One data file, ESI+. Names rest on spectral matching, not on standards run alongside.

{"id": "S1", "charge_state": "1+", "precursor": 731.1788, "msms": [[377.084,100],[163.039,20,"C9H7O3+"],[378.087,17],[215.052,5,"C7H12NaO6+"],[379.090,5],[381.112,4]]}
-> Composition C32H36NaO18+; not identified further. Class: Organooxygen compounds. Estimated probability 1.00. RT = 2.1 min

{"id": "S2", "charge_state": "1+", "precursor": 695.3640, "msms": [[222.112,100,"C12H16NO3+"],[695.363,84,"C37H51N4O9+ (precursor)"],[693.347,51],[293.185,34,"C16H25N2O3+"],[223.115,12],[692.333,9],[221.127,8,"C12H17N2O2+"],[294.185,7,"C20H24NO+"],[457.232,7],[220.096,7,"C12H14NO3+"],[513.305,7],[165.055,6,"C9H9O3+"],[455.214,5],[531.322,5],[456.212,4,"C24H30N3O6+"]]}
-> Ion C37H51N4O9+, likely [M+H]+ of C37H50N4O9; structure open. Class: Phenols. Estimated probability 0.95. RT = 2.8 min.
Structure candidates for C37H50N4O9 [M+H]+, most likely first: NCCCN(CCCCN(CCCNC(=O)CCc1ccc(O)c(O)c1)C(=O)CCc1ccc(O)c(O)c1)C(=O)CCc1ccc(O)c(O)c1 (19%); O=C(CCc1ccc(O)c(O)c1)NCCCNCCCCN(CCCNC(=O)CCc1ccc(O)c(O)c1)C(=O)CCc1ccc(O)c(O)c1 (in silico) (19%); none of these (62%)

{"id": "S3", "charge_state": "1+", "precursor": 355.1009, "msms": [[163.038,100,"C9H7O3+"],[145.029,17,"C9H5O2+"],[164.040,12],[135.043,11,"C8H7O2+"],[146.034,8],[117.037,5]]}
-> [M+H]+, C16H18O9, O=C(C=Cc1ccc(O)c(O)c1)OC1CC(O)(C(=O)O)CC(O)C1O, Chlorogenic Acid [level 2] Could also be Cryptochlorogenic acid (O=C(C=Cc1ccc(O)c(O)c1)OC1C(O)CC(O)(C(=O)O)CC1O). Belongs to Organooxygen compounds. RT = 1.7 min

{"id": "S4", "charge_state": "1+", "precursor": 916.4872, "msms": [[898.477,100,"C45H72NO17+ loss of H2O"],[899.480,61],[900.488,16],[145.049,11,"C6H9O4+"],[163.058,8],[124.110,8],[127.040,7,"C6H7O3+"],[159.119,7],[412.318,6],[394.308,6],[173.138,5],[253.194,5,"C19H25+"],[112.075,5,"C6H10NO+"],[254.200,4]]}
-> Ion C45H74NO18+, likely [M+H]+ of C45H73NO18; structure open. Class: Steroids and steroid derivatives. Estimated probability 0.96. RT = 2.9 min

{"id": "S5", "charge_state": "1+", "precursor": 355.1018, "msms": [[163.039,100,"C9H7O3+"],[145.028,12,"C9H5O2+"],[164.042,11],[135.044,9,"C8H7O2+"],[117.034,5,"C8H5O+"]]}
-> Neutral formula C16H18O9 ([M+H]+); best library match Chlorogenic Acid, SMILES O=C(C=Cc1ccc(O)c(O)c1)OC1CC(O)(C(=O)O)CC(O)C1O. Ambiguous: Cryptochlorogenic acid (O=C(C=Cc1ccc(O)c(O)c1)OC1C(O)CC(O)(C(=O)O)CC1O) fits too. Compound class: Organic oxygen compounds > Organooxygen compounds. RT = 2.0 min

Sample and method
Source: Solanum lycopersicum
MS platform: maXis
Preparation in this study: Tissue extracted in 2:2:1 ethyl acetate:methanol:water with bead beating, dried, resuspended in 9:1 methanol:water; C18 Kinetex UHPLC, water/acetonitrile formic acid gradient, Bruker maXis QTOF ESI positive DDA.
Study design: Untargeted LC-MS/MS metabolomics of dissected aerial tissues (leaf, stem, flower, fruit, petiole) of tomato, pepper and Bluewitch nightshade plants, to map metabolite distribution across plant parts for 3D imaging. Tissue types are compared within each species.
Method: maXis QTOF, C18, positive mode
Material: petiole
Data set: 3D Nightshade MaXis
